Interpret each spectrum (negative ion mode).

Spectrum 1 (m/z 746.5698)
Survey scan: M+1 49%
241.2173;100 C15H29O2-
269.2488;88 C17H33O2-
297.2798;41 C19H37O2-
325.3112;32 C21H41O2-
746.5781;23 C41H81NO8P- (precursor)
140.0116;12 C2H7NO4P-
255.2336;10 C16H31O2-
311.2962;5 C20H39O2-
270.2515;5
242.2220;5
ID: [M-H]- of PE 36:0, C41H82NO8P (rule-based lipid annotation). It comes off at 1016 s. CE 30.

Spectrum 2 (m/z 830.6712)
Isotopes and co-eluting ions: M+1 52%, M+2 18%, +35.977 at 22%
438.3951;100 C27H52NO3-
89.0243;45 C3H5O3-
101.0243;40 C4H5O3-
119.0349;39 C4H7O4-
830.6729;24 C47H92NO10- (precursor)
113.0243;22 C5H5O3-
668.6208;17 C41H82NO5-
383.3531;12 C24H47O3-
179.0560;11 C6H11O6-
337.3479;10 C23H45O-
ID: [M-H]- of HexCer 41:0;O4, C47H93NO10. (p = 0.97). It comes off at 1017 s. CE 30.

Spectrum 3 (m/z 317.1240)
59.0138;100 C2H3O2-
99.0450;86 C5H7O2-
87.0087;56 C3H3O3-
113.0608;25 C6H9O2-
257.1396;23
73.0298;21 C3H5O2-
312.2581;18
259.1192;17 C12H19O6- loss of C2H2O2
ID: Composition C14H21O8-; not identified further. (p = 0.99). It comes off at 1018 s. CE 30.

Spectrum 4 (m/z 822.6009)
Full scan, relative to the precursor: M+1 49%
303.2330;100 C20H31O2-
339.3266;46 C22H43O2-
822.6030;10 C47H85NO8P- (precursor)
304.2365;7
536.3725;6 C27H55NO7P-
140.0123;5 C2H7NO4P-
340.3324;3
196.0387;2
303.1693;2
259.2440;2
ID: phosphatidylethanolamine; PE 20:4_22:0; C47H86NO8P; [M-H]-. It comes off at 1020 s. CE 30.

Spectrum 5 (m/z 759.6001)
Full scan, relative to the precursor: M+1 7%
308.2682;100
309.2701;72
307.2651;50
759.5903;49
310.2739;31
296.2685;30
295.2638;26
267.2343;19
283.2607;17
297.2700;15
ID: Unassigned. It comes off at 1022 s. CE 30.

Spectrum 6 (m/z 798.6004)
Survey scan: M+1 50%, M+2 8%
281.2487;100 C18H33O2-
309.2802;52 C20H37O2-
269.2485;48 C17H33O2-
337.3108;43 C22H41O2-
798.6024;11 C45H85NO8P- (precursor)
282.2517;10
716.5559;9
140.0117;8 C2H7NO4P-
119.0345;4
89.9087;4
ID: Fragments are those of a phosphatidylethanolamine. Mass fits PE 40:2, C45H86NO8P, as [M-H]-. Sum composition; the individual chains are not resolved. It comes off at 1023 s. CE 30.

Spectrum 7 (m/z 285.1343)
59.0137;100 C2H3O2-
87.0086;31 C3H3O3-
121.0299;30 C7H5O2-
57.0345;26 C3H5O-
240.1804;21
ID: Composition C14H21O6-; not identified further. (p = 0.97). It comes off at 1027 s. CE 30.

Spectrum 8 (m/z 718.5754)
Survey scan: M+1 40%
269.2484;100 C17H33O2-
718.5762;15 C40H81NO7P- (precursor)
270.2518;8
466.3305;7 C23H49NO6P-
448.3202;4 C23H47NO5P-
255.2329;2
241.2170;1
ID: Composition C40H81NO7P-; not identified further. (p = 0.97). It comes off at 1029 s. CE 30.

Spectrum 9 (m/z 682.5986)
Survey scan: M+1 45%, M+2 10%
622.5778;100 C39H76NO4- loss of C2H4O2
623.5815;14
380.3533;8 C24H46NO2-
574.5568;5 C38H72NO2-
254.2486;4 C16H32NO-
309.3163;4 C21H41O-
355.3215;4
604.5678;3
396.3482;3
354.3372;2
ID: Composition C41H80NO6-; not identified further. (p = 1.00). It comes off at 1030 s. CE 30.

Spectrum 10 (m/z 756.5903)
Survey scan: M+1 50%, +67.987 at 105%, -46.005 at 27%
295.2642;100 C19H35O2-
279.2326;48 C18H31O2-
756.5910;25 C43H83NO7P- (precursor)
307.2646;24 C20H35O2-
281.2481;19 C18H33O2-
478.3325;9
296.2690;8
133.0511;7 C5H9O4-
280.2357;5
293.2502;4
ID: Composition C43H83NO7P-; not identified further. (p = 0.98). It comes off at 1030 s. CE 30.

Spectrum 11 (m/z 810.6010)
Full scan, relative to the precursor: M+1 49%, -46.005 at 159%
305.2484;100 C20H33O2-
325.3111;38 C21H41O2-
143.0712;18 C7H11O3-
810.6042;9 C46H85NO8P- (precursor)
306.2521;7
522.3588;4
187.0617;4 C8H11O5-
750.4615;3
305.2939;3
187.0977;3
ID: Lipid: PE 20:3_21:0 (C46H86NO8P, [M-H]-). It comes off at 1031 s. CE 30.

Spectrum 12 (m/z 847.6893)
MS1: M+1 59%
773.6538;100 C44H90N2O6P- loss of C3H6O2
168.0430;23 C4H11NO4P-
774.6574;13
141.0172;3
281.2479;2
103.1353;2
295.0708;1
93.9986;1
ID: [M+CH3COO]- of SM 40:0;O2, C45H93N2O6P. (p = 0.98). It comes off at 1031 s. CE 30.

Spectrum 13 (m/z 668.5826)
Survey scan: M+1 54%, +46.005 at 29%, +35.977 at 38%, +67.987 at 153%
622.5781;100 C39H76NO4- loss of CH2O2
623.5814;11
380.3531;7 C24H46NO2-
309.3167;5 C21H41O-
254.2502;4
355.3235;4
604.5668;4
574.5612;3
75.0086;3
284.2625;2
ID: Composition C40H78NO6-; not identified further. (p = 1.00). It comes off at 1031 s. CE 30.

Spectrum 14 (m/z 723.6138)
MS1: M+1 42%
681.6041;100 C42H81O6- loss of C2H2O
723.6146;87 C44H83O7- (precursor)
663.5933;24 C42H79O5- loss of C2H4O2
682.6075;14
551.5416;8 C36H71O3-
664.5977;3
100.0039;2
533.5328;2
129.0565;1
ID: Composition C44H83O7-; not identified further. (p = 0.99). It comes off at 1032 s. CE 30.

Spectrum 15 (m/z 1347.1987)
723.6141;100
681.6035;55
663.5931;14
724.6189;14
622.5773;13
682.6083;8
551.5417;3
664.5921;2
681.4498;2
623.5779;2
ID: Not annotated. It comes off at 1034 s. CE 30.

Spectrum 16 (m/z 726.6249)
255.2326;100 C16H31O2-
283.2640;94 C18H35O2-
103.0399;84 C4H7O3-
103.0036;47 C3H3O4-
684.6137;34 C41H82NO6- loss of C2H2O
726.6271;33 C43H84NO7- (precursor)
163.0611;14 C6H11O5-
622.5770;12 C39H76NO4-
666.5914;8
683.6091;7
ID: Tentative composition C43H84NO7-. Another ion of the same compound would help confirm this. (p = 0.67). It comes off at 1034 s. CE 30.

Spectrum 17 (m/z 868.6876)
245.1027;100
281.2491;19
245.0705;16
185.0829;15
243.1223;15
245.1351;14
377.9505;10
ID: Unassigned. It comes off at 1034 s. CE 30.

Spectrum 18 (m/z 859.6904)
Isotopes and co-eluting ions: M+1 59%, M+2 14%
785.6543;100 C45H90N2O6P- loss of C3H6O2
168.0430;21 C4H11NO4P-
786.6573;17
122.9854;1
ID: [M+CH3COO]- of SM 41:1;O2, C46H93N2O6P. (p = 0.97). It comes off at 1037 s. CE 30.

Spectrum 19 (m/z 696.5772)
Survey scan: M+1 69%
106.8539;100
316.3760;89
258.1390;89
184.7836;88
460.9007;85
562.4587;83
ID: Unknown. It comes off at 1037 s. CE 30.

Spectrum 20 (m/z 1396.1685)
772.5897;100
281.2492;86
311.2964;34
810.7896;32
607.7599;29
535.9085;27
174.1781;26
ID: No confident match or formula. It comes off at 1037 s. CE 30.

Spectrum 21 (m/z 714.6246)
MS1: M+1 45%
654.6044;100 C40H80NO5- loss of C2H4O2
369.3371;15 C23H45O3-
655.6078;15
412.3797;9 C25H50NO3-
424.3797;8 C26H50NO3-
323.3320;3
253.2170;3
368.3527;3
241.2168;2
636.5918;2
ID: Composition C42H84NO7-; not identified further. (p = 1.00). It comes off at 1038 s. CE 30.

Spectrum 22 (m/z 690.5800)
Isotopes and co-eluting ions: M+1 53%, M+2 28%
654.6050;100 C40H80NO5- loss of HCl
655.6082;16
369.3390;10
241.2176;5 C15H29O2-
611.4285;5
659.3187;5
168.8824;5
412.3845;5
493.9413;4
364.0630;4
ID: [M+Cl]- of Cer 40:0;O4, C40H81NO5. (p = 0.91). It comes off at 1040 s. CE 30.

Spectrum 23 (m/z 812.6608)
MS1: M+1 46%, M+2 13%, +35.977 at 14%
632.5988;100 C41H78NO3-
89.0243;61 C3H5O3-
101.0243;58 C4H5O3-
650.6097;53 C41H80NO4-
119.0349;52 C4H7O4-
812.6622;45 C47H90NO9- (precursor)
113.0243;31 C5H5O3-
408.3847;18 C26H50NO2-
266.2490;17 C17H32NO-
337.3475;12 C23H45O-
ID: [M-H]- of HexCer 41:1;O3, C47H91NO9. (p = 0.98). It comes off at 1041 s. CE 30.

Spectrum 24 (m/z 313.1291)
59.0138;100 C2H3O2-
91.0220;50
87.0091;34 C3H3O3-
207.1715;25
65.0011;22
102.9244;20
ID: Composition C15H21O7-; not identified further. Another ion of the same compound would help confirm this. (p = 0.93). It comes off at 1042 s. CE 30.

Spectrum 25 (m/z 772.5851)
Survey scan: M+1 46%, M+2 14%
267.2330;100 C17H31O2-
325.3111;33 C21H41O2-
295.2640;13 C19H35O2-
772.5862;12 C43H83NO8P- (precursor)
268.2368;5
281.2488;5 C18H33O2-
140.0118;4
522.3561;4
297.2800;3
196.0381;3
ID: Level 3: PE 17:1_21:0 | C43H84NO8P | [M-H]-. It comes off at 1044 s. CE 30.

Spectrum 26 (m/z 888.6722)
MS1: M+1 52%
815.6645;100
168.0430;37 C4H11NO4P-
281.2487;24 C18H33O2-
325.3109;13 C21H41O2-
814.6370;7
122.9848;3
295.2638;2
311.2960;2
812.6559;1
744.5927;1
ID: phosphatidylcholine; PC 18:1_21:0; C47H92NO8P; [M+CH3COO]-. It comes off at 1045 s. CE 30.

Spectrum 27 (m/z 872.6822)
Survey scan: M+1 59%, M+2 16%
812.6624;100 C47H90NO9- loss of C2H4O2
632.5988;89 C41H78NO3-
101.0243;45 C4H5O3-
650.6099;45 C41H80NO4-
119.0349;40 C4H7O4-
113.0243;23 C5H5O3-
179.0561;15 C6H11O6-
813.6647;14
408.3847;12 C26H50NO2-
266.2487;10 C17H32NO-
ID: Ion C49H94NO11-, likely [M+CH3COO]- of C47H91NO9; structure open. Class: Sphingolipids. (p = 0.99). It comes off at 1046 s. CE 30.

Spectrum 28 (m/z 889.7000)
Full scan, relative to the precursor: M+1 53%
815.6642;100 C46H92N2O7P- loss of C3H6O2
168.0432;45 C4H11NO4P-
816.6675;19
122.9852;3
281.2488;3
282.2525;2
325.3114;1
ID: [M+CH3COO]- of SM 42:1;O3, C47H95N2O7P. (p = 0.96). It comes off at 1047 s. CE 30.

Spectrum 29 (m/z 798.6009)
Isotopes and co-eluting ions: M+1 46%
279.2329;100 C18H31O2-
339.3266;33 C22H43O2-
798.6017;11 C45H85NO8P- (precursor)
280.2362;6
295.2641;5 C19H35O2-
536.3722;4 C27H55NO7P-
140.0117;4
340.3305;2
196.0381;2
323.2955;2
ID: Fragments are those of a phosphatidylethanolamine. Mass fits PE 18:2_22:0, C45H86NO8P, as [M-H]-. It comes off at 1050 s. CE 30.

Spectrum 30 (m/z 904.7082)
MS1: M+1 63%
452.4107;100 C28H54NO3-
844.6869;69 C48H94NO10- loss of C2H4O2
119.0349;42 C4H7O4-
101.0243;34 C4H5O3-
113.0243;25 C5H5O3-
179.0558;21 C6H11O6-
682.6342;19 C42H84NO5-
845.6987;13
397.3719;10
143.0352;9 C6H7O4-
ID: Ion C50H98NO12-, likely [M+CH3COO]- of C48H95NO10; structure open. (p = 0.96). It comes off at 1050 s. CE 30.

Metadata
Species: Caenorhabditis elegans
MS platform: Thermo Orbitrap ID-X Tribrid
Sample: material: whole worms (day 1 adults); genotype: wild type; time: day 1 adult; method: negative mode lipidomics, C18; medium: NGM plates with OP50, 51 mM NaCl; sample source: C.Elegans tissue
Data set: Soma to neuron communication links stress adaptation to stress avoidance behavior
